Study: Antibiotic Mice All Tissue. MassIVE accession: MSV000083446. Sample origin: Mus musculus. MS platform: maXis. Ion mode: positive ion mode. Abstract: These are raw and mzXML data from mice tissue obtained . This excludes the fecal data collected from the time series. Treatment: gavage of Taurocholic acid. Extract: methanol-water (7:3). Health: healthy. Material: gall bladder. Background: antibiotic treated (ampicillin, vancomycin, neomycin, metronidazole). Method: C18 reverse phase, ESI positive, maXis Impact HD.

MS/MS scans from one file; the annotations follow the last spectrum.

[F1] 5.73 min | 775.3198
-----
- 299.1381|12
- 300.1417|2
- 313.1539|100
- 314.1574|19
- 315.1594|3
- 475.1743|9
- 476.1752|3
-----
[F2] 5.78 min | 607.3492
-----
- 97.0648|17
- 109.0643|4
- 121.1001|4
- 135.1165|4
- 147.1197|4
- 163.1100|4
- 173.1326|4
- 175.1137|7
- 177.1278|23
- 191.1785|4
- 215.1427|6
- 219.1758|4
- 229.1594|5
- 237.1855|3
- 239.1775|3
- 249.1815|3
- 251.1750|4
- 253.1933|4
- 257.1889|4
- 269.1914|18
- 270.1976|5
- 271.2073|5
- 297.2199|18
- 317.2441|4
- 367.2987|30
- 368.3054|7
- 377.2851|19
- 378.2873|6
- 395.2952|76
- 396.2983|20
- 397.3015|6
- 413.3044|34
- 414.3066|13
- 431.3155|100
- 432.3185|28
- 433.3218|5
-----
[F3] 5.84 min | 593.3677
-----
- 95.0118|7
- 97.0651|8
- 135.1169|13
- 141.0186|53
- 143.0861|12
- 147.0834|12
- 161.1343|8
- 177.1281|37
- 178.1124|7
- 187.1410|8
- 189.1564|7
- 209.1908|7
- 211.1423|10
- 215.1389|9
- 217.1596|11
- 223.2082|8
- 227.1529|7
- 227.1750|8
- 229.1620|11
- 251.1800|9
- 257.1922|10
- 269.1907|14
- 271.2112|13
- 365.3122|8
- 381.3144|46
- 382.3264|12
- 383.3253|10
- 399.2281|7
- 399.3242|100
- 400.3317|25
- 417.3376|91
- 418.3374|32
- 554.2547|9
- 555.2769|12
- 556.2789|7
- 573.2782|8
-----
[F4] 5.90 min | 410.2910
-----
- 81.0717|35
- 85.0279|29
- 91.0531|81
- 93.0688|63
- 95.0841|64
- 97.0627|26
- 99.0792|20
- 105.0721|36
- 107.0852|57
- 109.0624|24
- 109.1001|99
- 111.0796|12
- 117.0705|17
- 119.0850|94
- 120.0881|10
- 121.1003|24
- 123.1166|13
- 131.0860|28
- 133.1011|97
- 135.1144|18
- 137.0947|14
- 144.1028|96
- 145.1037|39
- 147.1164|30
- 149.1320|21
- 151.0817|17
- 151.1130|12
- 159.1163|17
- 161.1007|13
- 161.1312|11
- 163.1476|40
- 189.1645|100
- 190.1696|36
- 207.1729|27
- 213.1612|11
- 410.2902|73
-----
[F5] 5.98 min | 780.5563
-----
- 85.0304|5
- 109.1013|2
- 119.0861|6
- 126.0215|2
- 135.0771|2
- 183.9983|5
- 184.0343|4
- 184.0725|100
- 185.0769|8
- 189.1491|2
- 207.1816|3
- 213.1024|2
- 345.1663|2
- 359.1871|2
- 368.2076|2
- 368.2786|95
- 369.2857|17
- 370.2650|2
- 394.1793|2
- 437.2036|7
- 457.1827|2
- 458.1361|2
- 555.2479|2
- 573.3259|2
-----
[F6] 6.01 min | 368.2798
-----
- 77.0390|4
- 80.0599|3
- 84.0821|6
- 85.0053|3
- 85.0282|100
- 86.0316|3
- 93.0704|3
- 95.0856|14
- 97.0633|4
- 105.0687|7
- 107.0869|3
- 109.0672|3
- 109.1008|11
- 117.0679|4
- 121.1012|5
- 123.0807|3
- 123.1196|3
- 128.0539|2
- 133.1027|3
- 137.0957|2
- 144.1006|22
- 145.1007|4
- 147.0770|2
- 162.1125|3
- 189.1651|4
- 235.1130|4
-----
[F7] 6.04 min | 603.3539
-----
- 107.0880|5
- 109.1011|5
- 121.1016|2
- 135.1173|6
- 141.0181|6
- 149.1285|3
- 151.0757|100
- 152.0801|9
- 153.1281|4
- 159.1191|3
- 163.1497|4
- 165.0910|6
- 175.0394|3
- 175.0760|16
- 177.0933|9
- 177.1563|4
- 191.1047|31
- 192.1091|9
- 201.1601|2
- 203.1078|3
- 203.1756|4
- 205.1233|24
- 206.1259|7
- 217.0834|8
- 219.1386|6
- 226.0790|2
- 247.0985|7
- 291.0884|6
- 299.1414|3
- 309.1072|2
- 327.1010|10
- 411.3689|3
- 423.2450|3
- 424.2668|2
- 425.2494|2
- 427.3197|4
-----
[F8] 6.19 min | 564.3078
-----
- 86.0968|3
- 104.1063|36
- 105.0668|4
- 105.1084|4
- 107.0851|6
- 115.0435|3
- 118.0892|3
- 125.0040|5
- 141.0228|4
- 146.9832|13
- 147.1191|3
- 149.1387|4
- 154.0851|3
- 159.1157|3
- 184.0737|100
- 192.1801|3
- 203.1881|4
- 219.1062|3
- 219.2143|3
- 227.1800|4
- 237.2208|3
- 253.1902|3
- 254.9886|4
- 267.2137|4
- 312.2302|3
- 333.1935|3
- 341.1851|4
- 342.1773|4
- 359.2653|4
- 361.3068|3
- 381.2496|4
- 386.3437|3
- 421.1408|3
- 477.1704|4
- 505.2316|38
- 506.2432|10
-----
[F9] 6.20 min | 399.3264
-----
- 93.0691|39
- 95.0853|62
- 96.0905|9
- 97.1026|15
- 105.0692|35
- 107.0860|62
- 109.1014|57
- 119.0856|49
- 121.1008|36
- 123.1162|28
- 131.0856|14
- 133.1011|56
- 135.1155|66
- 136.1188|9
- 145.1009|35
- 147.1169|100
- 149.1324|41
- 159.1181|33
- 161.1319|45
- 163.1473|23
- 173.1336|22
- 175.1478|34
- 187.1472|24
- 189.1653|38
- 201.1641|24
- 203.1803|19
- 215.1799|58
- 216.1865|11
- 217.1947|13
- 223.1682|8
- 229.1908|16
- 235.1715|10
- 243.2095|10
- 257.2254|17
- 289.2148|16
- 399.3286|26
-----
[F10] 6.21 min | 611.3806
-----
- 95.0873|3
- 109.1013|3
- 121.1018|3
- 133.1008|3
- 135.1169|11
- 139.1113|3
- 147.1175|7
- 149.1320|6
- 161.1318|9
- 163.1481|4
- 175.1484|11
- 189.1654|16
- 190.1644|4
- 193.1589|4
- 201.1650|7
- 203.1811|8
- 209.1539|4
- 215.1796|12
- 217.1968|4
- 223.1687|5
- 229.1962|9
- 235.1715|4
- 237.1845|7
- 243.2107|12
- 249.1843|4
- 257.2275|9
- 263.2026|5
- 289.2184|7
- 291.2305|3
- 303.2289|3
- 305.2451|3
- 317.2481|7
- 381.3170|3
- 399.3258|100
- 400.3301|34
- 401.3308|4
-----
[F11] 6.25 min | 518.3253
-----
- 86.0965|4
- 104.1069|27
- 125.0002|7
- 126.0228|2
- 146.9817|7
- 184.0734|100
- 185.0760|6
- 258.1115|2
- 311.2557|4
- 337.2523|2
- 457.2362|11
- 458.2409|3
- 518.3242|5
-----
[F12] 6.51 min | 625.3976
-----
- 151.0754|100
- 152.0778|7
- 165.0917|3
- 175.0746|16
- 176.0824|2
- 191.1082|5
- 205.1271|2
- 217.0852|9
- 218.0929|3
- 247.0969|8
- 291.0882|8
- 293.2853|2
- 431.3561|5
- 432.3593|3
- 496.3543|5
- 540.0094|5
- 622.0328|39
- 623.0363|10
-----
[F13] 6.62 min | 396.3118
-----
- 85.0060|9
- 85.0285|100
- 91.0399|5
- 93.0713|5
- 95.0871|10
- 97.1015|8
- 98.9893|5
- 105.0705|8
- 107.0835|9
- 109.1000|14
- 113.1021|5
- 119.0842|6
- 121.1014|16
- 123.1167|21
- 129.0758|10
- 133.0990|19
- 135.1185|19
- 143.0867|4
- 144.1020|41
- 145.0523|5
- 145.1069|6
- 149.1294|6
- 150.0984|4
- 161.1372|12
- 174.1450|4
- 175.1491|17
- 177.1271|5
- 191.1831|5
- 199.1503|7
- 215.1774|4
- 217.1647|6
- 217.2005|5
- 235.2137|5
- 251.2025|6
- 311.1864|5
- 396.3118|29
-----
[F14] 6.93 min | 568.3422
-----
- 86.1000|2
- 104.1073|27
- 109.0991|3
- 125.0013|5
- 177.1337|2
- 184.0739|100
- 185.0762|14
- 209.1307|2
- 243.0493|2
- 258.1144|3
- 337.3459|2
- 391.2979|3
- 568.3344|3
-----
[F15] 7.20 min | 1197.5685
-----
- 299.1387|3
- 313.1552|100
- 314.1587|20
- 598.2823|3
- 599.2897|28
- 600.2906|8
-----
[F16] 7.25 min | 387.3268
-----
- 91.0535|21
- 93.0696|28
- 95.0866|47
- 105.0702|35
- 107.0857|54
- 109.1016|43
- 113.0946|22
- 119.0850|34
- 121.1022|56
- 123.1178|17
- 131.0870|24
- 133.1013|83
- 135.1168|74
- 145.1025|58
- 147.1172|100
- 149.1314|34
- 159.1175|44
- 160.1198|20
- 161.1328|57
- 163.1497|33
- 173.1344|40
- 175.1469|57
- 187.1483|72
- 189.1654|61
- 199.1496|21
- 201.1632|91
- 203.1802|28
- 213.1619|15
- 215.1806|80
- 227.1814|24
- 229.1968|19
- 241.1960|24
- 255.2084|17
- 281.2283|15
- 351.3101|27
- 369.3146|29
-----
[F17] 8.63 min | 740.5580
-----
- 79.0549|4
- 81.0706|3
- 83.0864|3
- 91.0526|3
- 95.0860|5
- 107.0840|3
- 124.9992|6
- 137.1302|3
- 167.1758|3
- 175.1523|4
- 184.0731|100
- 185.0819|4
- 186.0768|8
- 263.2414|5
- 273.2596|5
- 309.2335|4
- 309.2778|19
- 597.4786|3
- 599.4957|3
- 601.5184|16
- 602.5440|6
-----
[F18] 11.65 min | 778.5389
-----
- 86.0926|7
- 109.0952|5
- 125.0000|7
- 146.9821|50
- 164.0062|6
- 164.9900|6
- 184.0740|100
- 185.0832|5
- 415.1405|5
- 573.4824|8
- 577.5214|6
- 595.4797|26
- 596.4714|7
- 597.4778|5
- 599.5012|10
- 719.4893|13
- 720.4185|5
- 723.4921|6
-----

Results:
F1 (775.3198): Ion C40H47N4O12+, likely [M+H]+ of C40H46N4O12; structure open. (p = 0.97).
Assigned peaks: m/z 299.1381 C17H19N2O3+; m/z 313.1539 C18H21N2O3+
F2 (607.3492): Ion C33H51O10+, likely [M+H]+ of C33H50O10; structure open. Class: Steroids and steroid derivatives. (p = 0.95).
Assigned peaks: m/z 97.0648 C6H9O+; m/z 109.0643 C7H9O+; m/z 163.1100 C11H15O+; m/z 177.1278 C12H17O+; m/z 215.1427 C15H19O+; m/z 229.1594 C16H21O+; m/z 253.1933 C19H25+; m/z 269.1914 C19H25O+; m/z 297.2199 C21H29O+; m/z 367.2987 C26H39O+; m/z 377.2851 C27H37O+; m/z 395.2952 C27H39O2+; m/z 413.3044 C27H41O3+ loss of C6H10O7; m/z 431.3155 C27H43O4+ loss of C6H8O6
F3 (593.3677): Ion C33H53O9+, likely [M+H]+ of C33H52O9; structure open. (p = 0.92).
Assigned peaks: m/z 95.0118 C5H3O2+; m/z 97.0651 C6H9O+; m/z 135.1169 C10H15+; m/z 141.0186 C6H5O4+; m/z 143.0861 C11H11+; m/z 177.1281 C12H17O+; m/z 209.1908 C14H25O+; m/z 217.1596 C15H21O+; m/z 251.1800 C19H23+; m/z 269.1907 C19H25O+; m/z 381.3144 C27H41O+; m/z 399.3242 C27H43O2+ loss of C6H10O7; m/z 400.3317 C27H44O2+•; m/z 417.3376 C27H45O3+ loss of C6H8O6
F4 (410.2910): Composition C23H40NO5+; not identified further. (p = 0.98).
Assigned peaks: m/z 85.0279 C4H5O2+; m/z 91.0531 C7H7+; m/z 93.0688 C7H9+; m/z 95.0841 C7H11+; m/z 99.0792 C6H11O+; m/z 107.0852 C8H11+; m/z 109.1001 C8H13+; m/z 111.0796 C7H11O+; m/z 117.0705 C9H9+; m/z 119.0850 C9H11+; m/z 121.1003 C9H13+; m/z 123.1166 C9H15+; m/z 131.0860 C10H11+; m/z 133.1011 C10H13+; m/z 137.0947 C9H13O+; m/z 147.1164 C11H15+; m/z 149.1320 C11H17+; m/z 159.1163 C12H15+; m/z 161.1312 C12H17+; m/z 163.1476 C12H19+; m/z 189.1645 C14H21+; m/z 207.1729 C14H23O+; m/z 410.2902 C23H40NO5+ precursor
F5 (780.5563): [M+H]+ of PC 36:5, C44H78NO8P (rule-based lipid annotation).
Assigned peaks: m/z 119.0861 C9H11+; m/z 184.0725 C5H15NO4P+; m/z 368.2786 C21H38NO4+
F6 (368.2798): Composition C21H38NO4+; not identified further.
Assigned peaks: m/z 85.0282 C4H5O2+; m/z 95.0856 C7H11+; m/z 105.0687 C8H9+; m/z 109.1008 C8H13+; m/z 121.1012 C9H13+; m/z 144.1006 C7H14NO2+
F7 (603.3539): Composition C34H51O9+; not identified further. (p = 0.92).
Assigned peaks: m/z 109.1011 C8H13+; m/z 135.1173 C10H15+; m/z 141.0181 C6H5O4+; m/z 151.0757 C9H11O2+; m/z 165.0910 C10H13O2+; m/z 175.0760 C11H11O2+; m/z 191.1047 C12H15O2+; m/z 205.1233 C13H17O2+; m/z 219.1386 C14H19O2+; m/z 327.1010 C22H15O3+
F8 (564.3078): Composition C28H48NNaO7P+; not identified further. Class: Glycerophospholipids.
Assigned peaks: m/z 104.1063 C5H14NO+; m/z 107.0851 C8H11+; m/z 146.9832 C4H4O4P+; m/z 505.2316 C25H39NaO7P+ loss of C3H9N
F9 (399.3264): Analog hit: 5beta-Cholestane-3alpha,7alpha,26-triol | CC(CO)CCCC(C)C1CCC2C3C(O)CC4CC(O)CCC4(C)C3CCC12C | [M+H-2H2O]+ | delta +13.9793 | +O -H2. That gives C27H43O2+. Reads as CH2 oxidized to a carbonyl. The link is tentative. Possibly an in-source product of F10.
Assigned peaks: m/z 95.0853 C7H11+; m/z 105.0692 C8H9+; m/z 107.0860 C8H11+; m/z 109.1014 C8H13+; m/z 119.0856 C9H11+; m/z 121.1008 C9H13+; m/z 123.1162 C9H15+; m/z 131.0856 C10H11+; m/z 133.1011 C10H13+; m/z 135.1155 C10H15+; m/z 145.1009 C11H13+; m/z 147.1169 C11H15+; m/z 149.1324 C11H17+; m/z 161.1319 C12H17+; m/z 163.1473 C12H19+; m/z 175.1478 C13H19+; m/z 187.1472 C14H19+; m/z 201.1641 C15H21+ loss of C12H22O2; m/z 203.1803 C15H23+ loss of C12H20O2; m/z 215.1799 C16H23+ loss of C11H20O2; m/z 216.1865 C16H24+•; m/z 217.1947 C16H25+ loss of C11H18O2; m/z 223.1682 C14H23O2+ loss of C13H20; m/z 243.2095 C18H27+ loss of C9H16O2; m/z 257.2254 C19H29+ loss of C8H14O2; m/z 289.2148 C19H29O2+ loss of C8H14; m/z 399.3286 C27H43O2+ precursor
F10 (611.3806): Level 3: related to the [M+H]+ ion of 23-carboxy-7-hydroxy-24-norcholan-3-yl b-D-glucopyranosiduronic acid, CC(CCC(=O)O)C1CCC2C3C(O)CC4CC(OC5OC(C(=O)O)C(O)C(O)C5O)CCC4(C)C3CCC12C, with +C3H6 (+42.0470 Da). That gives C33H54O10 ([M+H]+).
Assigned peaks: m/z 109.1013 C8H13+; m/z 121.1018 C9H13+; m/z 133.1008 C10H13+; m/z 135.1169 C10H15+; m/z 147.1175 C11H15+; m/z 149.1320 C11H17+; m/z 161.1318 C12H17+; m/z 163.1481 C12H19+; m/z 175.1484 C13H19+; m/z 209.1539 C13H21O2+; m/z 215.1796 C16H23+; m/z 223.1687 C14H23O2+; m/z 229.1962 C17H25+; m/z 237.1845 C15H25O2+; m/z 243.2107 C18H27+; m/z 249.1843 C16H25O2+; m/z 257.2275 C19H29+; m/z 291.2305 C19H31O2+; m/z 303.2289 C20H31O2+; m/z 317.2481 C21H33O2+; m/z 381.3170 C27H41O+; m/z 399.3258 C27H43O2+
F11 (518.3253): Composition C26H49NO7P+; not identified further.
Assigned peaks: m/z 86.0965 C5H12N+; m/z 104.1069 C5H14NO+; m/z 125.0002 C2H6O4P+; m/z 184.0734 C5H15NO4P+; m/z 311.2557 C19H35O3+; m/z 518.3242 C26H49NO7P+ precursor
F12 (625.3976): Ion C34H57O10+, likely [M+H]+ of C34H56O10; structure open.
Assigned peaks: m/z 151.0754 C9H11O2+; m/z 175.0746 C11H11O2+; m/z 217.0852 C13H13O3+; m/z 247.0969 C14H15O4+
F13 (396.3118): Composition C23H42NO4+; not identified further.
Assigned peaks: m/z 85.0285 C4H5O2+; m/z 91.0399 C3H7O3+; m/z 97.1015 C7H13+; m/z 105.0705 C8H9+; m/z 109.1000 C8H13+; m/z 119.0842 C9H11+; m/z 121.1014 C9H13+; m/z 123.1167 C9H15+; m/z 144.1020 C7H14NO2+; m/z 177.1271 C12H17O+; m/z 215.1774 C16H23+ loss of C7H19NO4; m/z 396.3118 C23H42NO4+ precursor
F14 (568.3422): LPC 22:6, C30H50NO7P, [M+H]+; lysophosphatidylcholine by its class-specific fragments.
Assigned peaks: m/z 104.1073 C5H14NO+; m/z 568.3344 C30H51NO7P+ precursor
F15 (1197.5685): Ion C68H77N8O12+, likely [2M+H]+ of C34H38N4O6; structure open. Another ion of the same compound would help confirm this. (p = 0.91)
F16 (387.3268): Composition C26H43O2+; not identified further.
Assigned peaks: m/z 91.0535 C7H7+; m/z 93.0696 C7H9+; m/z 105.0702 C8H9+; m/z 107.0857 C8H11+; m/z 109.1016 C8H13+; m/z 113.0946 C7H13O+; m/z 119.0850 C9H11+; m/z 133.1013 C10H13+; m/z 135.1168 C10H15+; m/z 147.1172 C11H15+; m/z 149.1314 C11H17+; m/z 159.1175 C12H15+; m/z 161.1328 C12H17+; m/z 175.1469 C13H19+; m/z 187.1483 C14H19+; m/z 201.1632 C15H21+ loss of C11H22O2; m/z 203.1802 C15H23+ loss of C11H20O2; m/z 213.1619 C16H21+ loss of C10H22O2; m/z 241.1960 C18H25+ loss of C8H18O2; m/z 255.2084 C19H27+ loss of C7H16O2; m/z 369.3146 C26H41O+ loss of H2O
F17 (740.5580): [M+H]+ of PC O-34:4, C42H78NO7P (rule-based lipid annotation).
Assigned peaks: m/z 95.0860 C7H11+; m/z 124.9992 C2H6O4P+; m/z 184.0731 C5H15NO4P+; m/z 309.2778 C20H37O2+; m/z 601.5184 C39H69O4+ loss of C3H10NO3P
F18 (778.5389): Lipid PC 36:6 (C44H76NO8P, [M+H]+); chains and positions are not fixed. (p = 0.92).
Assigned peaks: m/z 125.0000 C2H6O4P+; m/z 599.5012 C39H67O4+ loss of C5H10NO4P; m/z 719.4893 C41H70NO7P+•; m/z 723.4921 C41H72O8P+ loss of C3H5N
